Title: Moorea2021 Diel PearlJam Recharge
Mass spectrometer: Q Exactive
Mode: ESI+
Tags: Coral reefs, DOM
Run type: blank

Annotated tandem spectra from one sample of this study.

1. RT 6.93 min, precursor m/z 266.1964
87.0443 4 C4H7O2+ loss of C8H21NO3
89.0599 6 C4H9O2+ loss of C8H19NO3
101.0598 100 C5H9O2+ loss of C7H19NO3
107.0703 7 C4H11O3+ loss of C8H17NO2
111.0444 3
114.0915 9
115.0753 3
131.1068 15 C7H15O2+ loss of C5H13NO3
135.0802 5 C9H11O+ loss of C3H17NO4
153.0913 3
163.1331 18 C8H19O3+ loss of C4H9NO2
175.1121 4
193.1223 15
217.1073 4
231.0969 6
231.1386 3
248.1639 8
249.1098 4
Annotation: Likely formula C12H24O5 ([M+NH4]+, ion C12H28NO5+). Estimated probability 0.97.

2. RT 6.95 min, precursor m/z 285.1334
97.0649 8 C6H9O+ loss of C8H12O5
99.0442 15 C5H7O2+ loss of C9H14O4
107.0856 69 C8H11+ loss of C6H10O6
113.0597 16 C6H9O2+ loss of C8H12O4
119.0857 10 C9H11+ loss of C5H10O6
121.1015 9 C9H13+ loss of C5H8O6
135.0806 100 C9H11O+ loss of C5H10O5
145.0652 9 C10H9O+ loss of C4H12O5
163.0755 69 C10H11O2+ loss of C4H10O4
167.1069 22 C10H15O2+ loss of C4H6O4
179.1072 20 C11H15O2+ loss of C3H6O4
195.1021 13 C11H15O3+ loss of C3H6O3
197.1174 11 C11H17O3+ loss of C3H4O3
207.1018 30 C12H15O3+ loss of C2H6O3
225.1122 66 C12H17O4+ loss of C2H4O2
239.1271 18 C13H19O4+ loss of CH2O2
253.1073 18 C13H17O5+ loss of CH4O
285.1353 23 C14H21O6+ precursor
Annotation: Ion formula C14H21O6+; adduct and structure open. Estimated probability 0.98.

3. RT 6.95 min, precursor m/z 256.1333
89.0598 5
91.0543 31 C7H7+ loss of C9H11NO2
95.0491 4 C6H7O+ loss of C10H11NO
105.0336 100 C7H5O+ loss of C9H13NO
107.0858 4
117.0699 64 C9H9+ loss of C7H9NO2
122.0600 5 C7H8NO+ loss of C9H10O
134.0965 28 C9H12N+ loss of C7H6O2
156.1022 11
161.1322 4
179.1065 4
193.1222 6
221.1176 5
221.1533 9
238.1229 16 C16H16NO+ loss of H2O
239.1065 5 C16H15O2+ loss of NH3
239.1278 11
256.1333 25 C16H18NO2+ precursor
Annotation: Level 3: C16H17NO2 | [M+H]+ | N-Benzoyl-L-phenylalaninol or isomer | O=C(NC(CO)Cc1ccccc1)c1ccccc1. Belongs to Benzene and substituted derivatives.

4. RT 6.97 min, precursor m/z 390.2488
81.0700 14 C6H9+
89.0598 15 C4H9O2+
97.0649 13 C6H9O+
99.0441 45 C5H7O2+
100.0758 11 C5H10NO+
111.0441 27 C6H7O2+
114.0914 20 C6H12NO+
121.1013 20 C9H13+
128.0706 40 C6H10NO2+
139.1118 70 C9H15O+
155.0704 34 C8H11O3+
156.1384 98 C9H18NO+
173.0809 26 C8H13O4+
174.1491 57 C9H20NO2+
217.1066 17 C10H17O5+ loss of C9H19NO2
284.1859 100 C15H26NO4+ loss of C4H10O3
328.2124 26 C17H30NO5+ loss of C2H6O2
373.2232 13 C19H33O7+ loss of NH3
Annotation: Ion formula C19H36NO7+; adduct and structure open. Likely class: Fatty Acyls. Estimated probability 0.99.

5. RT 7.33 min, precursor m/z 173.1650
100.0756 4 C5H10NO+ loss of C4H11N
100.1120 11 C6H14N+ loss of C3H7NO
109.1010 2
110.1042 3
111.0441 4
117.1022 20 C5H13N2O+ loss of C4H8
128.1434 7 C8H18N+ loss of CH3NO
130.1591 100 C8H20N+ loss of HNCO
131.0850 3
145.1005 3
155.0697 4
156.1385 14 C9H18NO+ loss of NH3
173.1643 86 C9H21N2O+ precursor
Annotation: Likely formula C9H20N2O ([M+H]+, ion C9H21N2O+). Likely class: Organic carbonic acids and derivatives. Estimated probability 0.97.
Possible structures for C9H20N2O [M+H]+ (probability): 1,1-dibutylurea, CCCCN(CCCC)C(N)=O 0.46; none of these 0.54

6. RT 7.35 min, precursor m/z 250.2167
114.0912 2
137.0960 3
177.1275 100 C12H17O+ loss of C4H11N
250.2168 16 C16H28NO+ precursor
Annotation: Ion formula C16H28NO+; adduct and structure open. Estimated probability 0.99.

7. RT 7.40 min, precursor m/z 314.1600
99.0440 4
105.0337 3
107.0856 4
109.1013 3
114.1278 26
117.0547 100 C5H9O3+ loss of C10H15NO3
121.1012 3
143.1067 3
153.0912 3
162.1128 7 C7H16NO3+ loss of C8H8O3
163.0753 11 C10H11O2+ loss of C5H13NO4
182.1539 5 C11H20NO+ loss of C4H4O5
200.1648 10 C11H22NO2+ loss of C4H2O4
233.1537 3
279.1258 3
279.1588 8
297.1326 3
297.1679 4
Annotation: Ion formula C15H24NO6+; adduct and structure open. Estimated probability 0.96.

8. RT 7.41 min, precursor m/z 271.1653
124.1121 25 C8H14N+ loss of C5H9NO4
166.1228 13 C10H16NO+ loss of C3H7NO3
194.1176 100 C11H16NO2+ loss of C2H7NO2
254.1388 47 C13H20NO4+ loss of NH3
271.1654 20 C13H23N2O4+ precursor
Annotation: Likely formula C13H19NO4 ([M+NH4]+, ion C13H23N2O4+). Estimated probability 0.86.

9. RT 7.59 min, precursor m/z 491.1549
89.0597 3
95.0853 2
149.0235 52 C8H5O3+
193.0496 100 C10H9O4+
237.0753 2
255.0866 9 C12H15O6+
281.1023 84 C14H17O6+
385.0912 6 C20H17O8+ loss of C4H10O3
403.1025 21 C20H19O9+ loss of C4H8O2
429.1183 54 C22H21O9+ loss of C2H6O2
473.1448 58 C24H25O10+ loss of H2O
Annotation: Ion formula C24H27O11+; adduct and structure open. Likely class: Carboxylic acids and derivatives. Estimated probability 0.99.

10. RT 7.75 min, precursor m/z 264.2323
107.0732 6
126.0918 3
133.1013 3
135.0802 2
143.1074 3
149.0962 18 C10H13O+ loss of C7H17N
152.0713 4
175.1129 3
177.1273 7 C12H17O+ loss of C5H13N
193.1223 11
201.0915 2
205.1230 3
219.1745 94 C15H23O+ loss of C2H7N
246.1510 6
246.2230 3
247.1112 3
247.1358 5
264.2338 100 C17H30NO+ precursor
Annotation: Ion formula C17H30NO+; adduct and structure open. Likely class: Benzene and substituted derivatives. Estimated probability 0.94.

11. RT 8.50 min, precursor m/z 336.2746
81.0701 20 C6H9+
89.0599 76
95.0857 79 C7H11+
97.1012 26 C7H13+
99.0441 7 C5H7O2+
109.1012 37 C8H13+
126.0916 11
133.0862 40
151.0966 100 C6H15O4+ loss of C11H23NO
151.1482 58 C11H19+ loss of C6H19NO5
169.1588 82 C11H21O+ loss of C6H17NO4
207.1017 8
213.1851 20
301.1790 16
301.2379 17 C17H33O4+ loss of H2O + NH3
319.1541 11
319.1905 30
319.2488 43 C17H35O5+ loss of NH3
Annotation: Ion formula C17H38NO5+; adduct and structure open. Estimated probability 1.00.

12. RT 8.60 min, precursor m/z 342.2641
81.0703 2
93.0700 3
95.0857 2
107.0857 3
109.1013 16 C8H13+
119.0858 2
130.0864 7
135.1170 3
137.0964 2
153.1277 5 C10H17O+ loss of C9H19NO3
155.1068 25 C9H15O2+ loss of C10H21NO2
172.1334 100 C9H18NO2+ loss of C10H18O2
173.1174 31 C9H17O3+ loss of C10H19NO
Annotation: Ion formula C19H36NO4+; adduct and structure open. Estimated probability 0.97.

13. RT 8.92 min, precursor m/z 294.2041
95.0493 2
151.0759 2
157.0497 2
169.0860 3
171.1381 82 C10H19O2+ loss of C5H10NNaO
178.1305 3
248.2068 2
249.2126 6
277.1778 2
294.2037 100 C15H29NNaO3+ precursor
Annotation: Likely formula C15H29NO3 ([M+Na]+, ion C15H29NNaO3+). This ion alone may not settle the call. Estimated probability 0.92.

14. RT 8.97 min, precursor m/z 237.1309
81.0700 8 C6H9+ loss of C8H12OS
93.0699 7 C7H9+ loss of C7H12OS
107.0854 9 C8H11+ loss of C6H10OS
121.1011 9 C9H13+ loss of C5H8OS
127.1117 16 C8H15O+ loss of C6H6S
133.1013 14 C10H13+ loss of C4H8OS
145.1012 8 C11H13+ loss of C3H8OS
149.0420 15 C9H9S+ loss of C5H12O
151.1119 25 C10H15O+ loss of C4H6S
163.0576 23 C10H11S+ loss of C4H10O
177.0734 51 C11H13S+ loss of C3H8O
186.1406 13 C14H18+•
191.0891 21 C12H15S+ loss of C2H6O
192.1384 11
219.1196 10 C14H19S+ loss of H2O
219.1384 10
219.1748 8
237.1303 100 C14H21OS+ precursor
Annotation: Ion formula C14H21OS+; adduct and structure open. Estimated probability 0.98.

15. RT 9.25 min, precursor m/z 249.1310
83.0856 2 C6H11+ loss of C9H10OS
133.1010 2 C10H13+ loss of C5H8OS
147.0265 2 C9H7S+ loss of C6H14O
149.0420 2 C9H9S+ loss of C6H12O
151.0575 2 C9H11S+ loss of C6H10O
161.0421 10 C10H9S+ loss of C5H12O
161.0961 5 C11H13O+ loss of C4H8S
163.0578 8 C10H11S+ loss of C5H10O
175.0577 37 C11H11S+ loss of C4H10O
189.0733 27 C12H13S+ loss of C3H8O
189.1641 3 C14H21+ loss of COS
198.1400 2
203.0888 7 C13H15S+ loss of C2H6O
213.1639 2
216.0970 3
231.1199 5 C15H19S+ loss of H2O
231.1744 13
249.1307 100 C15H21OS+ precursor
Annotation: Ion formula C15H21OS+; adduct and structure open. Estimated probability 0.91.

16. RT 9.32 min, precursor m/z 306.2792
119.0856 2
130.1591 42 C8H20N+ loss of C12H16O
135.0806 3
137.0962 3
163.1120 2
177.1275 100 C12H17O+ loss of C8H19N
261.2212 3
306.2796 55 C20H36NO+ precursor
Annotation: Likely formula C20H35NO ([M+H]+, ion C20H36NO+). Likely class: Benzene and substituted derivatives. Estimated probability 0.78.
Possible structures for C20H35NO [M+H]+ (probability): 2-tert-butyl-6-[(dibutylamino)methyl]-4-methylphenol, CCCCN(CCCC)Cc1cc(C)cc(C(C)(C)C)c1O 0.34; 2-tert-butyl-4-[(dibutylamino)methyl]-6-methylphenol, CCCCN(CCCC)Cc1cc(C)c(O)c(C(C)(C)C)c1 0.04; none of these 0.62

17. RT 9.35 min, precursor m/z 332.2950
83.0858 2
85.0649 4 C5H9O+
95.0856 3
114.1278 35 C7H16N+
153.0913 2
163.1121 3
170.1177 5
177.1273 2
219.1746 89 C15H23O+ loss of C7H15N
332.2949 100 C22H38NO+ precursor
Annotation: Ion formula C22H38NO+; adduct and structure open. Estimated probability 1.00.

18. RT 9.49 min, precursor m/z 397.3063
95.0854 2
98.0967 19 C6H12N+
109.1015 2
114.0914 24 C6H12NO+
121.1014 2
126.0914 100 C7H12NO+
147.1173 2
159.1169 2
173.1324 2
184.1332 4
297.2175 23 C16H29N2O3+ loss of C6H12O
358.4330 2
379.3145 38
Annotation: Ion formula C22H41N2O4+; adduct and structure open. Estimated probability 0.91.

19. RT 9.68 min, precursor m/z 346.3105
83.0857 8 C6H11+
100.1121 100 C6H14N+
135.0805 5 C9H11O+
149.0963 6 C10H13O+ loss of C13H27N
163.1119 28 C11H15O+ loss of C12H25N
167.1069 3
177.1275 23 C12H17O+ loss of C11H23N
191.1430 6 C13H19O+ loss of C10H21N
247.2058 79 C17H27O+ loss of C6H13N
346.3107 56 C23H40NO+ precursor
Annotation: Likely formula C23H39NO ([M+H]+, ion C23H40NO+). Estimated probability 0.93.

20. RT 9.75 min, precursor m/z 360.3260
83.0857 4 C6H11+
85.1013 5 C6H13+
95.0857 3
100.1121 2
107.0857 2
109.1012 2
114.1278 70 C7H16N+
121.1013 2
135.0805 4 C9H11O+
135.1169 8 C10H15+
149.0962 3 C10H13O+
163.1119 20 C11H15O+ loss of C13H27N
177.1276 10 C12H17O+ loss of C12H25N
191.1432 6 C13H19O+ loss of C11H23N
191.1794 4 C14H23+ loss of C10H19NO
234.1855 2
247.2058 47 C17H27O+ loss of C7H15N
360.3260 100 C24H42NO+ precursor
Annotation: Likely formula C24H41NO ([M+H]+, ion C24H42NO+). Estimated probability 0.72.

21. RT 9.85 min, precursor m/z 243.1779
77.0058 4 C2H5OS+ loss of C12H22
81.0701 8 C6H9+ loss of C8H18OS
83.0857 5 C6H11+ loss of C8H16OS
91.0213 2 C3H7OS+ loss of C11H20
95.0856 10 C7H11+ loss of C7H16OS
97.1012 6 C7H13+ loss of C7H14OS
105.0373 2 C4H9OS+ loss of C10H18
109.1013 9 C8H13+ loss of C6H14OS
111.1169 4 C8H15+ loss of C6H12OS
119.0526 2 C5H11OS+ loss of C9H16
121.1012 1 C9H13+ loss of C5H14OS
123.1169 8 C9H15+ loss of C5H12OS
133.0680 1 C6H13OS+ loss of C8H14
137.1325 6 C10H17+ loss of C4H10OS
183.1170 2
193.1952 4 C14H25+ loss of H2OS
225.1281 3
243.1777 100 C14H27OS+ precursor
Annotation: Ion formula C14H27OS+; adduct and structure open. Estimated probability 0.90.

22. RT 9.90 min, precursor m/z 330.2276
83.0857 13 C6H11+
153.0911 51 C9H13O2+ loss of C8H19NO3
167.1067 2
195.1016 22
213.1122 100 C11H17O4+ loss of C6H15NO
239.0920 2
313.2014 10 C17H29O5+ loss of NH3
330.2305 3 C17H32NO5+ precursor
Annotation: Ion formula C17H32NO5+; adduct and structure open. Estimated probability 0.92.

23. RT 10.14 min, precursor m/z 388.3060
81.0701 5 C6H9+
83.0857 4
95.0856 3
105.0337 6 C7H5O+
107.0857 4
121.1013 3
149.0599 41 C9H9O2+
161.0962 40 C11H13O+
163.1481 8 C12H19+
180.1748 20 C12H22N+
181.1588 3
198.1849 3
208.1695 9 C13H22NO+ loss of C8H20O4
211.0964 7 C11H15O4+ loss of C10H27NO
226.1804 100 C13H24NO2+ loss of C8H18O3
252.1959 4
270.2065 46 C15H28NO3+ loss of C6H14O2
388.3004 21
Annotation: Best ion formula, uncertain: C21H42NO5+. This ion alone may not settle the call. Estimated probability 0.70.

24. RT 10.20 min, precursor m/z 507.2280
89.0603 3
99.0442 3
105.0336 41 C7H5O+ benzoyl
107.0857 2
117.0698 22 C9H9+
122.0602 6 C7H8NO+ (*NC(=O)c1ccccc1)
134.0962 4 C9H12N+
224.1075 17 C15H14NO+ (*C(Cc1ccccc1)NC(=O)c1ccccc1)
238.1228 100 C16H16NO+ (*CC(Cc1ccccc1)NC(=O)c1ccccc1)
256.1332 21 C16H18NO2+
Annotation: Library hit: Asperphenamate; C32H30N2O4; [M+H]+; O=C(NC(COC(=O)C(Cc1ccccc1)NC(=O)c1ccccc1)Cc1ccccc1)c1ccccc1. Regioisomers cannot be ruled out by MS2. (Carboxylic acids and derivatives)

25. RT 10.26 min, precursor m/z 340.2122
81.0701 3
83.0493 14 C5H7O+
83.0857 8 C6H11+
93.0700 2
95.0492 3
101.0598 100 C5H9O2+
101.0962 2
105.0336 18 C7H5O+
113.0598 4
118.0864 3
123.0441 7 C7H7O2+
133.1012 3
161.0963 4 C11H13O+ loss of C7H17NO4
163.0755 38 C10H11O2+ loss of C8H19NO3
223.0967 52 C12H15O4+ loss of C6H15NO
290.1540 11
298.2170 2
322.1806 3
Annotation: Likely formula C18H26O5 ([M+NH4]+, ion C18H30NO5+). Estimated probability 0.97.

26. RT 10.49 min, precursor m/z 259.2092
77.0058 7 C2H5OS+ loss of C13H26
81.0702 3 C6H9+ loss of C9H22OS
83.0857 14 C6H11+ loss of C9H20OS
85.1013 6 C6H13+ loss of C9H18OS
87.0263 3 C4H7S+ loss of C11H24O
91.0212 4 C3H7OS+ loss of C12H24
95.0856 3 C7H11+ loss of C8H20OS
97.1013 12 C7H13+ loss of C8H18OS
101.0421 2 C5H9S+ loss of C10H22O
105.0371 4 C4H9OS+ loss of C11H22
111.1170 5 C8H15+ loss of C7H16OS
115.0577 2 C6H11S+ loss of C9H20O
119.0526 3 C5H11OS+ loss of C10H20
133.0681 4 C6H13OS+ loss of C9H18
147.0837 3 C7H15OS+ loss of C8H16
231.2515 3
241.1586 2
259.2092 100 C15H31OS+ precursor
Annotation: Likely formula C15H30OS ([M+H]+, ion C15H31OS+). Estimated probability 0.91.

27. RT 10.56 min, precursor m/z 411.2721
80.9480 14
81.0701 16 C6H9+
83.0856 10 C6H11+
85.1014 30 C6H13+
89.0599 100
90.0632 24
91.0543 11 C7H7+
95.0856 15 C7H11+
109.1011 12 C8H13+
133.0862 56
134.0897 23
159.1166 11 C12H15+
239.1494 26 C10H23O6+ loss of C11H17Na
240.1524 34
343.1319 19
343.2223 13
394.3245 54
411.2716 66 C21H40NaO6+ precursor
Annotation: Likely formula C21H40O6 ([M+Na]+, ion C21H40NaO6+). Likely class: Fatty Acyls. This ion alone may not settle the call. Estimated probability 0.92.

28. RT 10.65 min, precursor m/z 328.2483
81.0701 22 C6H9+
83.0857 12 C6H11+
85.0650 20 C5H9O+
95.0856 24 C7H11+
109.1013 29 C8H13+
127.1119 64 C8H15O+
128.0706 24 C6H10NO2+
147.1170 21 C11H15+ loss of C7H19NO4
149.1326 29 C11H17+ loss of C7H17NO4
165.1276 22 C11H17O+ loss of C7H17NO3
167.1432 25 C11H19O+ loss of C7H15NO3
172.0971 15 C8H14NO3+ loss of C10H20O
183.1383 23 C11H19O2+ loss of C7H15NO2
184.1697 100 C11H22NO+ loss of C7H12O3
200.1646 60 C11H22NO2+ loss of C7H12O2
201.1488 12 C11H21O3+ loss of C7H13NO
283.2093 50
311.2581 20
Annotation: Ion formula C18H34NO4+; adduct and structure open. Estimated probability 0.96.

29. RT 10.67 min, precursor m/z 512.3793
85.1014 22 C6H13+
87.0442 17 C4H7O2+
89.0598 52 C4H9O2+
103.0391 100 C4H7O3+
103.0754 26 C5H11O2+
117.0911 6 C6H13O2+
131.0704 8 C6H11O3+
133.0860 23 C6H13O3+
147.0653 11 C6H11O4+
147.1017 9 C7H15O3+
177.1123 7 C8H17O4+
207.1227 5 C9H19O5+
235.1177 6 C10H19O6+
243.2321 10 C15H31O2+
287.2583 6 C17H35O3+
295.1753 5 C13H27O7+
341.1808 6 C14H29O9+ loss of C11H25N
495.3493 6
Annotation: Likely formula C25H50O9 ([M+NH4]+, ion C25H54NO9+). Estimated probability 0.95.
Possible structures for C25H50O9 [M+NH4]+ (probability): CCCCCCCCCCCOCCOCCOCCOCCOCCOCCOCC(=O)O 0.43; none of these 0.57
